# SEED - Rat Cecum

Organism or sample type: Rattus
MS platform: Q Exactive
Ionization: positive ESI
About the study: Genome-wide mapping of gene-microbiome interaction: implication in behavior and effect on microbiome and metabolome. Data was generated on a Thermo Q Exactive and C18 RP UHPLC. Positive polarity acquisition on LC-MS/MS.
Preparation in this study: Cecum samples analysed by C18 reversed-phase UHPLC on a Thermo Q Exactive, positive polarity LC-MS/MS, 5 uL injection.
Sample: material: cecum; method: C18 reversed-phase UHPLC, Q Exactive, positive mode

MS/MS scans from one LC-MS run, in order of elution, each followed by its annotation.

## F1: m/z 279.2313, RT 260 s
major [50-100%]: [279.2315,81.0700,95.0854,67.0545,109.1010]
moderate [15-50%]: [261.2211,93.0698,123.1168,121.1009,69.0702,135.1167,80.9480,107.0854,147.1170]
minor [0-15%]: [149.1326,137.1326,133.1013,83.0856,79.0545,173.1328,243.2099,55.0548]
Ion formula C18H31O2+; adduct and structure open.
Peak formulas, by exact mass: 55.0548 C4H7+ | 67.0545 C5H7+ | 69.0702 C5H9+ | 79.0545 C6H7+ | 81.0700 C6H9+ | 83.0856 C6H11+ | 93.0698 C7H9+ | 95.0854 C7H11+ | 107.0854 C8H11+ | 109.1010 C8H13+ | 121.1009 C9H13+ | 123.1168 C9H15+ | 133.1013 C10H13+ | 135.1167 C10H15+ | 137.1326 C10H17+ | 147.1170 C11H15+ | 149.1326 C11H17+ | 243.2099 C18H27+ loss of 2 H2O | 261.2211 C18H29O+ loss of H2O | 279.2315 C18H31O2+ (precursor)

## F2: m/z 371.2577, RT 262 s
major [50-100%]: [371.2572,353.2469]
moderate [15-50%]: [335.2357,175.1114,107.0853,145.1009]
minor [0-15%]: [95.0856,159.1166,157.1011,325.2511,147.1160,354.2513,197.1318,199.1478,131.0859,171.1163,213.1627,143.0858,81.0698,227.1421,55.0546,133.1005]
Ion formula C24H35O3+; adduct and structure open. Class: Steroids and steroid derivatives.
Ranked candidates: CC(CCC(=O)O)C1CCC2C3C(=O)C(O)C4CC(O)CCC4(C)C3CCC12C as [M+H-2H2O]+ (0.20) | 3-Oxo-5beta-chola-7,9(11)-dien-24-oic Acid, CC(CCC(=O)O)C1CCC2C3=CCC4CC(=O)CCC4(C)C3=CCC21C as [M+H]+ (0.05) | CC(CCC(=O)O)C1CCC2C3C(O)CC4CC(O)CCC4(C)C3C(=O)CC12C as [M+H-2H2O]+ (0.04) | 3beta-Hydroxy-7-oxochol-5-en-24-oic Acid, CC(CCC(=O)O)C1CCC2C3C(=O)C=C4CC(O)CCC4(C)C3CCC12C as [M+H-H2O]+ (0.04) | 2beta,3beta-Dihydroxy-6-oxo-5alpha-cholan-24-oic Acid, CC(CCC(=O)O)C1CCC2C3CC(=O)C4CC(O)C(O)CC4(C)C3CCC12C as [M+H-2H2O]+ (0.03) | not listed (0.64)
Peak formulas, by exact mass: 55.0546 C4H7+ | 81.0698 C6H9+ | 95.0856 C7H11+ | 107.0853 C8H11+ | 131.0859 C10H11+ | 133.1005 C10H13+ | 143.0858 C11H11+ | 145.1009 C11H13+ | 147.1160 C11H15+ | 157.1011 C12H13+ | 159.1166 C12H15+ | 171.1163 C13H15+ | 175.1114 C12H15O+ | 197.1318 C15H17+ | 199.1478 C15H19+ | 213.1627 C16H21+ | 227.1421 C16H19O+ | 325.2511 C23H33O+ loss of CH2O2 | 335.2357 C24H31O+ loss of 2 H2O | 353.2469 C24H33O2+ loss of H2O | 371.2572 C24H35O3+ (precursor)

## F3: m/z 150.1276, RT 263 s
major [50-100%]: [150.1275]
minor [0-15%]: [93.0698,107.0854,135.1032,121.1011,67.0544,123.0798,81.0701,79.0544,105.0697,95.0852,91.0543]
Ion formula C10H16N+; adduct and structure open.
Peak formulas, by exact mass: 67.0544 C5H7+ loss of C5H9N | 79.0544 C6H7+ loss of C4H9N | 81.0701 C6H9+ loss of C4H7N | 91.0543 C7H7+ loss of C3H9N | 93.0698 C7H9+ loss of C3H7N | 95.0852 C7H11+ loss of C3H5N | 105.0697 C8H9+ loss of C2H7N | 107.0854 C8H11+ loss of C2H5N | 121.1011 C9H13+ loss of CH3N | 135.1032 C9H13N+• | 150.1275 C10H16N+ (precursor)

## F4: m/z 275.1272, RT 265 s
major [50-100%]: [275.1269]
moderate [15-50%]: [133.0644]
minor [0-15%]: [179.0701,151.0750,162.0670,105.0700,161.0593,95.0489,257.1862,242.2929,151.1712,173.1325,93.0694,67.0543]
Ion formula C16H19O4+; adduct and structure open.
Peak formulas, by exact mass: 67.0543 C5H7+ | 93.0694 C7H9+ | 95.0489 C6H7O+ | 105.0700 C8H9+ | 133.0644 C9H9O+ | 151.0750 C9H11O2+ | 161.0593 C10H9O2+ | 162.0670 C10H10O2+• | 173.1325 C13H17+ | 179.0701 C10H11O3+ loss of C6H8O | 275.1269 C16H19O4+ (precursor)

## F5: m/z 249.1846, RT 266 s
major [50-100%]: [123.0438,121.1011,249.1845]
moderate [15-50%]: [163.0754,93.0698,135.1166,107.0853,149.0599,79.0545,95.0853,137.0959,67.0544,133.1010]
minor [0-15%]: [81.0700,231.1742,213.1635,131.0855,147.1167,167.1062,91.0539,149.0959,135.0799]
Ion formula C16H25O2+; adduct and structure open.
Peak formulas, by exact mass: 67.0544 C5H7+ | 79.0545 C6H7+ | 81.0700 C6H9+ | 91.0539 C7H7+ | 93.0698 C7H9+ | 95.0853 C7H11+ | 107.0853 C8H11+ | 121.1011 C9H13+ | 123.0438 C7H7O2+ | 131.0855 C10H11+ | 133.1010 C10H13+ | 135.0799 C9H11O+ | 135.1166 C10H15+ | 137.0959 C9H13O+ | 147.1167 C11H15+ | 149.0599 C9H9O2+ | 149.0959 C10H13O+ | 163.0754 C10H11O2+ loss of C6H14 | 167.1062 C10H15O2+ loss of C6H10 | 213.1635 C16H21+ loss of 2 H2O | 231.1742 C16H23O+ loss of H2O | 249.1845 C16H25O2+ (precursor)

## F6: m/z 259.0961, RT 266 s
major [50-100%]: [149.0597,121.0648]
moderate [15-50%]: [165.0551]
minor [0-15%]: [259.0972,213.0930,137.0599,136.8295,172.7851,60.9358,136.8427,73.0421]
Ion formula C15H15O4+; adduct and structure open. Class: Stilbenes.
Peak formulas, by exact mass: 121.0648 C8H9O+ | 137.0599 C8H9O2+ | 149.0597 C9H9O2+ | 165.0551 C9H9O3+ loss of C6H6O | 259.0972 C15H15O4+ (precursor)

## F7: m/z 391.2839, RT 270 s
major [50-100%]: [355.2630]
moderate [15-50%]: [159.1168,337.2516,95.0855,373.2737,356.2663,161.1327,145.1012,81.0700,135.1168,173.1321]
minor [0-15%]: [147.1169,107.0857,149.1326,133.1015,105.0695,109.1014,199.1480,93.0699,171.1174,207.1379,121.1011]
Ion formula C24H39O4+; adduct and structure open.
Peak formulas, by exact mass: 81.0700 C6H9+ | 93.0699 C7H9+ | 95.0855 C7H11+ | 105.0695 C8H9+ | 107.0857 C8H11+ | 109.1014 C8H13+ | 121.1011 C9H13+ | 133.1015 C10H13+ | 135.1168 C10H15+ | 145.1012 C11H13+ | 147.1169 C11H15+ | 149.1326 C11H17+ | 159.1168 C12H15+ | 161.1327 C12H17+ | 171.1174 C13H15+ | 173.1321 C13H17+ | 199.1480 C15H19+ | 207.1379 C13H19O2+ | 337.2516 C24H33O+ loss of 3 H2O | 355.2630 C24H35O2+ loss of 2 H2O | 373.2737 C24H37O3+ loss of H2O

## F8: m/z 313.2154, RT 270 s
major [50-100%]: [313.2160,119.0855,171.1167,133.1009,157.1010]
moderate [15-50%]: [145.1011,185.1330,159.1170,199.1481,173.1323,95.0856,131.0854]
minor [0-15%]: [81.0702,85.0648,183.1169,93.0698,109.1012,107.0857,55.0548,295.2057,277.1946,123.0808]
Tentative composition C21H29O2+.
Peak formulas, by exact mass: 55.0548 C4H7+ | 81.0702 C6H9+ | 85.0648 C5H9O+ | 93.0698 C7H9+ | 95.0856 C7H11+ | 107.0857 C8H11+ | 109.1012 C8H13+ | 119.0855 C9H11+ | 123.0808 C8H11O+ | 131.0854 C10H11+ | 133.1009 C10H13+ | 145.1011 C11H13+ | 157.1010 C12H13+ | 159.1170 C12H15+ | 171.1167 C13H15+ | 173.1323 C13H17+ | 183.1169 C14H15+ | 185.1330 C14H17+ | 199.1481 C15H19+ | 277.1946 C21H25+ loss of 2 H2O | 295.2057 C21H27O+ loss of H2O | 313.2160 C21H29O2+ (precursor)

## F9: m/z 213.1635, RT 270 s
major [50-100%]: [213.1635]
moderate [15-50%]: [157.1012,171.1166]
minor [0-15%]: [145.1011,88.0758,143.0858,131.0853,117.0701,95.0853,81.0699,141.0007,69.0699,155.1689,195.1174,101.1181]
Ion formula C16H21+; adduct and structure open.
Ranked candidates for C16H22O [M+H-H2O]+: 1,4a-dimethyl-2,3,4,9,10,10a-hexahydrophenanthren-1-ol, CC1(O)CCCC2(C)c3ccccc3CCC12 (0.13) | 1,1,4a-trimethyl-3,4,9,9a-tetrahydro-2H-fluoren-9-ol, CC1(C)CCCC2(C)c3ccccc3C(O)C12 (0.07) | 2,4a-dimethyl-1,3,4,9,10,10a-hexahydrophenanthren-2-ol, CC1(O)CCC2(C)c3ccccc3CCC2C1 (0.05) | not listed (0.75)
Peak formulas, by exact mass: 69.0699 C5H9+ | 81.0699 C6H9+ | 95.0853 C7H11+ | 117.0701 C9H9+ loss of C7H12 | 131.0853 C10H11+ loss of C6H10 | 143.0858 C11H11+ loss of C5H10 | 145.1011 C11H13+ loss of C5H8 | 157.1012 C12H13+ loss of C4H8 | 171.1166 C13H15+ loss of C3H6 | 213.1635 C16H21+ (precursor)

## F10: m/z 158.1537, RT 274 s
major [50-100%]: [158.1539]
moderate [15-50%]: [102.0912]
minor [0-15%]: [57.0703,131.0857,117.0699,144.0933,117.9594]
Ion C9H20NO+, likely [M+H]+ of C9H19NO; structure open.
Peak formulas, by exact mass: 57.0703 C4H9+ | 102.0912 C5H12NO+ loss of C4H8 | 158.1539 C9H20NO+ (precursor)

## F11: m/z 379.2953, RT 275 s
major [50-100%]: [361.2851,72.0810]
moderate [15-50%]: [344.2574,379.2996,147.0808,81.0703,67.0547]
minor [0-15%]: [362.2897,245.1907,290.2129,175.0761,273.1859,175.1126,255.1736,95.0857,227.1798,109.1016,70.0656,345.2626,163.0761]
Ion C22H39N2O3+, likely [M+H]+ of C22H38N2O3; structure open.
Peak formulas, by exact mass: 67.0547 C5H7+ | 70.0656 C4H8N+ | 72.0810 C4H10N+ | 81.0703 C6H9+ | 95.0857 C7H11+ | 109.1016 C8H13+ | 147.0808 C10H11O+ | 163.0761 C10H11O2+ | 175.0761 C11H11O2+ | 175.1126 C12H15O+ | 245.1907 C17H25O+ | 344.2574 C22H34NO2+ loss of H2O + NH3 | 361.2851 C22H37N2O2+ loss of H2O | 379.2996 C22H39N2O3+ (precursor)

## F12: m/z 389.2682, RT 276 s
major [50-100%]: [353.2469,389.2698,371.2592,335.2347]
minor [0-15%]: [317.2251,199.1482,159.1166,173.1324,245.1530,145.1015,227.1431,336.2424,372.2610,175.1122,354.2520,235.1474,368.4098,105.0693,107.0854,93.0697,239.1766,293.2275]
Ion formula C24H37O4+; adduct and structure open. Class: Steroids and steroid derivatives.
Ranked candidates: 7-Ketodeoxycholic acid, CC(CCC(=O)O)C1CCC2C3C(=O)CC4CC(O)CCC4(C)C3CC(O)C12C as [M+H-H2O]+ (0.30) | 9(11),(5beta)-Cholenic acid-3alpha-ol-12-one, CC(CCC(=O)O)C1CCC2C3CCC4CC(O)CCC4(C)C3=CC(=O)C12C as [M+H]+ (0.07) | not listed (0.63)
Peak formulas, by exact mass: 93.0697 C7H9+ | 105.0693 C8H9+ | 107.0854 C8H11+ | 145.1015 C11H13+ | 159.1166 C12H15+ | 173.1324 C13H17+ | 175.1122 C12H15O+ | 199.1482 C15H19+ | 227.1431 C16H19O+ | 245.1530 C16H21O2+ | 317.2251 C24H29+ loss of H8O4 | 353.2469 C24H33O2+ loss of 2 H2O | 371.2592 C24H35O3+ loss of H2O | 389.2698 C24H37O4+ (precursor)

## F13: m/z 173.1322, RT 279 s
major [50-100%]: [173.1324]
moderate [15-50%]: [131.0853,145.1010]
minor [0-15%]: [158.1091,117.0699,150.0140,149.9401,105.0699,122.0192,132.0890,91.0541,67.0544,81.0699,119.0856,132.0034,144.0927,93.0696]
Ion formula C13H17+; adduct and structure open.
Peak formulas, by exact mass: 67.0544 C5H7+ | 81.0699 C6H9+ loss of C7H8 | 91.0541 C7H7+ loss of C6H10 | 93.0696 C7H9+ loss of C6H8 | 105.0699 C8H9+ loss of C5H8 | 117.0699 C9H9+ loss of C4H8 | 119.0856 C9H11+ loss of C4H6 | 131.0853 C10H11+ loss of C3H6 | 145.1010 C11H13+ loss of C2H4 | 158.1091 C12H14+• | 173.1324 C13H17+ (precursor)

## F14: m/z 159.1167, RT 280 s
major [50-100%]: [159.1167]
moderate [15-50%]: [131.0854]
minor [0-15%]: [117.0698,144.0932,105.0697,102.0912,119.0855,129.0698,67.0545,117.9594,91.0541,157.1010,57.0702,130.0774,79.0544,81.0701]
Ion formula C12H15+; adduct and structure open.
Peak formulas, by exact mass: 57.0702 C4H9+ | 67.0545 C5H7+ loss of C7H8 | 79.0544 C6H7+ loss of C6H8 | 81.0701 C6H9+ loss of C6H6 | 91.0541 C7H7+ loss of C5H8 | 105.0697 C8H9+ loss of C4H6 | 117.0698 C9H9+ loss of C3H6 | 119.0855 C9H11+ loss of C3H4 | 129.0698 C10H9+ loss of C2H6 | 131.0854 C10H11+ loss of C2H4 | 144.0932 C11H12+• | 159.1167 C12H15+ (precursor)

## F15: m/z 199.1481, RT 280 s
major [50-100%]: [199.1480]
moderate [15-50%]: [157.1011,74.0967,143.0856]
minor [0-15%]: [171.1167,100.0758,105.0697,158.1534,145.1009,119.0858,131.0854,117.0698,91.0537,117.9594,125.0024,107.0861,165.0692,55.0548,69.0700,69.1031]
Ion formula C15H19+; adduct and structure open.
Peak formulas, by exact mass: 55.0548 C4H7+ | 69.0700 C5H9+ | 91.0537 C7H7+ | 105.0697 C8H9+ loss of C7H10 | 107.0861 C8H11+ loss of C7H8 | 117.0698 C9H9+ loss of C6H10 | 119.0858 C9H11+ loss of C6H8 | 131.0854 C10H11+ loss of C5H8 | 143.0856 C11H11+ loss of C4H8 | 145.1009 C11H13+ loss of C4H6 | 157.1011 C12H13+ loss of C3H6 | 171.1167 C13H15+ loss of C2H4 | 199.1480 C15H19+ (precursor)

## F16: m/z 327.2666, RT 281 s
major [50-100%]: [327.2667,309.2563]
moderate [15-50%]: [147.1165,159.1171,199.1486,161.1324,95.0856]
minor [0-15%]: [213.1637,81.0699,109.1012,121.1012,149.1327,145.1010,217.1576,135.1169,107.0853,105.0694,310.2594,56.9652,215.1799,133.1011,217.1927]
Ion formula C23H35O+; adduct and structure open.
Ranked candidates: C#CC(C)C1CCC2C3CC=C4CC(O)CCC4(C)C3CCC12C as [M+H]+ (0.11) | C=C1C=CCC23CCC4C(CCC5CC(O)CCC54C)C2CCC13 as [M+H]+ (0.04) | CC12CCC(O)CC1=CCC1C2CCC2(C)C(CCCC=O)CCC12 as [M+H-H2O]+ (0.03) | not listed (0.82)
Peak formulas, by exact mass: 81.0699 C6H9+ | 95.0856 C7H11+ | 105.0694 C8H9+ | 107.0853 C8H11+ | 109.1012 C8H13+ | 121.1012 C9H13+ | 133.1011 C10H13+ | 135.1169 C10H15+ | 145.1010 C11H13+ | 147.1165 C11H15+ | 149.1327 C11H17+ | 159.1171 C12H15+ | 161.1324 C12H17+ | 199.1486 C15H19+ | 213.1637 C16H21+ | 215.1799 C16H23+ | 217.1576 C15H21O+ | 309.2563 C23H33+ loss of H2O | 327.2667 C23H35O+ (precursor)

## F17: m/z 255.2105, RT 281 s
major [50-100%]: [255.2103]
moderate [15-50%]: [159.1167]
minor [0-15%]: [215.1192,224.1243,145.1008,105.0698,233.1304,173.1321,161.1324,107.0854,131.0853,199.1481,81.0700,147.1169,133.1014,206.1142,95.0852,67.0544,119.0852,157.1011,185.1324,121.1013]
Ion formula C19H27+; adduct and structure open.
Ranked candidates: Androsterone, CC12CCC3C(CCC4CC(O)CCC43C)C1CCC2=O as [M+H-2H2O]+ (0.17) | CC12CCCC1C1=CC=C3C=CCCC3(C)C1CC2 as [M+H]+ (0.16) | not listed (0.67)
Peak formulas, by exact mass: 67.0544 C5H7+ | 81.0700 C6H9+ | 95.0852 C7H11+ | 105.0698 C8H9+ | 107.0854 C8H11+ | 119.0852 C9H11+ | 121.1013 C9H13+ | 131.0853 C10H11+ | 133.1014 C10H13+ | 145.1008 C11H13+ | 147.1169 C11H15+ | 157.1011 C12H13+ loss of C7H14 | 159.1167 C12H15+ loss of C7H12 | 161.1324 C12H17+ loss of C7H10 | 173.1321 C13H17+ loss of C6H10 | 185.1324 C14H17+ loss of C5H10 | 199.1481 C15H19+ loss of C4H8 | 255.2103 C19H27+ (precursor)

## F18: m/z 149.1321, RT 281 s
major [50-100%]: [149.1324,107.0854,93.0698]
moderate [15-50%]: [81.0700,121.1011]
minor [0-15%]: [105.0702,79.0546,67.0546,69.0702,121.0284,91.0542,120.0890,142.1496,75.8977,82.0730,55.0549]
Ion formula C11H17+; adduct and structure open.
Peak formulas, by exact mass: 55.0549 C4H7+ loss of C7H10 | 67.0546 C5H7+ loss of C6H10 | 69.0702 C5H9+ loss of C6H8 | 79.0546 C6H7+ loss of C5H10 | 81.0700 C6H9+ loss of C5H8 | 91.0542 C7H7+ loss of C4H10 | 93.0698 C7H9+ loss of C4H8 | 105.0702 C8H9+ loss of C3H8 | 107.0854 C8H11+ loss of C3H6 | 121.1011 C9H13+ loss of C2H4 | 149.1324 C11H17+ (precursor)

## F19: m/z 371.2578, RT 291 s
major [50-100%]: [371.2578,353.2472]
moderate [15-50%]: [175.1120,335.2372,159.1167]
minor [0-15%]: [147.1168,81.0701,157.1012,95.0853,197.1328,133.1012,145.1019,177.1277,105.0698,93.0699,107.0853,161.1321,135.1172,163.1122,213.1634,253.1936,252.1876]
Level 3: related to the [M+H-2H2O]+ ion of Muricholic acid, CC(CCC(=O)O)C1CCC2C3C(O)C(O)C4CC(O)CCC4(C)C3CCC12C, with -H2 (-2.0157 Da). Ion formula C24H35O3+. The link is tentative.
Peak formulas, by exact mass: 81.0701 C6H9+ | 93.0699 C7H9+ | 95.0853 C7H11+ | 105.0698 C8H9+ | 107.0853 C8H11+ | 133.1012 C10H13+ | 135.1172 C10H15+ | 145.1019 C11H13+ | 147.1168 C11H15+ | 157.1012 C12H13+ | 159.1167 C12H15+ | 161.1321 C12H17+ | 163.1122 C11H15O+ | 175.1120 C12H15O+ | 177.1277 C12H17O+ | 197.1328 C15H17+ | 213.1634 C16H21+ | 335.2372 C24H31O+ loss of 2 H2O | 353.2472 C24H33O2+ loss of H2O | 371.2578 C24H35O3+ (precursor)

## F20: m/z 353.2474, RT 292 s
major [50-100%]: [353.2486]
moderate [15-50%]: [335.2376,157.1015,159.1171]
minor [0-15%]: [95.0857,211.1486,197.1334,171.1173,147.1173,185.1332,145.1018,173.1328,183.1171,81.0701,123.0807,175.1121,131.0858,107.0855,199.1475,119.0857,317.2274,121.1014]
Ion formula C24H33O2+; adduct and structure open.
Peak formulas, by exact mass: 81.0701 C6H9+ | 95.0857 C7H11+ | 107.0855 C8H11+ | 119.0857 C9H11+ | 121.1014 C9H13+ | 123.0807 C8H11O+ | 131.0858 C10H11+ | 145.1018 C11H13+ | 147.1173 C11H15+ | 157.1015 C12H13+ | 159.1171 C12H15+ | 171.1173 C13H15+ | 173.1328 C13H17+ | 175.1121 C12H15O+ | 183.1171 C14H15+ | 185.1332 C14H17+ | 199.1475 C15H19+ | 211.1486 C16H19+ | 317.2274 C24H29+ loss of 2 H2O | 335.2376 C24H31O+ loss of H2O | 353.2486 C24H33O2+ (precursor)

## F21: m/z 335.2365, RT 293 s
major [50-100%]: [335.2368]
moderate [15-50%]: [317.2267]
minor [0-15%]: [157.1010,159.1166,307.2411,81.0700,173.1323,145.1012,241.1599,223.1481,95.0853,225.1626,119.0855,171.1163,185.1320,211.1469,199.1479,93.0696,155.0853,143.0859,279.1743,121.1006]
Ion formula C24H31O+; adduct and structure open. May be an in-source fragment.
Peak formulas, by exact mass: 81.0700 C6H9+ | 93.0696 C7H9+ | 95.0853 C7H11+ | 119.0855 C9H11+ | 121.1006 C9H13+ | 143.0859 C11H11+ | 145.1012 C11H13+ | 155.0853 C12H11+ | 157.1010 C12H13+ | 159.1166 C12H15+ | 171.1163 C13H15+ | 173.1323 C13H17+ | 185.1320 C14H17+ | 199.1479 C15H19+ | 223.1481 C17H19+ | 279.1743 C20H23O+ loss of C4H8 | 307.2411 C23H31+ loss of CO | 317.2267 C24H29+ loss of H2O | 335.2368 C24H31O+ (precursor)

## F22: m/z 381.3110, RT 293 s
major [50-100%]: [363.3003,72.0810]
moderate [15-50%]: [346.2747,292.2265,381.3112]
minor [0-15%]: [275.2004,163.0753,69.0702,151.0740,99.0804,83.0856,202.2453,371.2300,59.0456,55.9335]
Ion C22H41N2O3+, likely [M+H]+ of C22H40N2O3; structure open.
Peak formulas, by exact mass: 69.0702 C5H9+ | 72.0810 C4H10N+ | 83.0856 C6H11+ | 99.0804 C6H11O+ | 163.0753 C10H11O2+ | 292.2265 C18H30NO2+ loss of C4H11NO | 346.2747 C22H36NO2+ loss of H2O + NH3 | 363.3003 C22H39N2O2+ loss of H2O | 381.3112 C22H41N2O3+ (precursor)

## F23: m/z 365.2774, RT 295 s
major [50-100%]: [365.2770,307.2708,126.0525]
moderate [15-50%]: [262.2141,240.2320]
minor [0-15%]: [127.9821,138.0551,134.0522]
Lauramidopropyl betaine, CCCCCCCCCCCC(=O)NCCC[N+](C)(C)CC(=O)[O-] or a close isomer (C19H38N2O3, [M+Na]+).
Ranked candidates for C19H38N2O3 [M+Na]+: Lauramidopropyl betaine, CCCCCCCCCCCC(=O)NCCC[N+](C)(C)CC(=O)[O-] (0.94) | not listed (0.06)
Peak formulas, by exact mass: 126.0525 C4H9NNaO2+ | 138.0551 C7H8NO2+ | 240.2320 C15H30NO+ | 262.2141 C15H29NNaO+ | 307.2708 C17H36N2NaO+ loss of C2H2O2 | 365.2770 C19H38N2NaO3+ (precursor)

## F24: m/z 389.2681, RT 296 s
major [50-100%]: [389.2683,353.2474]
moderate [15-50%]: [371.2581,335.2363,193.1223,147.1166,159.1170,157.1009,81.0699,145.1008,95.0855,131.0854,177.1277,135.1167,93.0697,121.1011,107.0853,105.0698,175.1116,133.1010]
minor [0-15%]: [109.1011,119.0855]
Ion C24H37O4+, likely [M+H]+ of C24H36O4; structure open. Class: Steroids and steroid derivatives.
Ranked candidates: 3beta-Hydroxy-11-oxo-5beta-chol-8-en-24-oic Acid, CC(CCC(=O)O)C1CCC2C3=C(C(=O)CC21C)C1(C)CCC(O)CC1CC3 as [M+H]+ (0.09) | CC(CCC(=O)O)C1CCC2C3C(=O)C(O)C4CC(O)CCC4(C)C3CCC12C as [M+H-H2O]+ (0.05) | 3,6-Diketocholanic acid, CC(CCC(=O)O)C1CCC2C3CC(=O)C4CC(=O)CCC4(C)C3CCC12C as [M+H]+ (0.05) | not listed (0.81)
Peak formulas, by exact mass: 81.0699 C6H9+ | 93.0697 C7H9+ | 95.0855 C7H11+ | 105.0698 C8H9+ | 107.0853 C8H11+ | 109.1011 C8H13+ | 119.0855 C9H11+ | 121.1011 C9H13+ | 131.0854 C10H11+ | 133.1010 C10H13+ | 135.1167 C10H15+ | 145.1008 C11H13+ | 147.1166 C11H15+ | 157.1009 C12H13+ | 159.1170 C12H15+ | 175.1116 C12H15O+ | 177.1277 C12H17O+ | 193.1223 C12H17O2+ | 335.2363 C24H31O+ loss of 3 H2O | 353.2474 C24H33O2+ loss of 2 H2O | 371.2581 C24H35O3+ loss of H2O | 389.2683 C24H37O4+ (precursor)

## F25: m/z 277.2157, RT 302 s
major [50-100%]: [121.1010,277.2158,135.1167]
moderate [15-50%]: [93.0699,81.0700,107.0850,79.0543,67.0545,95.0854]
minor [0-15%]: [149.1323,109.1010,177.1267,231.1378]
Ion formula C18H29O2+; adduct and structure open. Class: Fatty Acyls.
Peak formulas, by exact mass: 67.0545 C5H7+ | 79.0543 C6H7+ | 81.0700 C6H9+ | 93.0699 C7H9+ | 95.0854 C7H11+ | 107.0850 C8H11+ | 109.1010 C8H13+ | 121.1010 C9H13+ | 135.1167 C10H15+ | 149.1323 C11H17+ | 177.1267 C12H17O+ | 277.2158 C18H29O2+ (precursor)
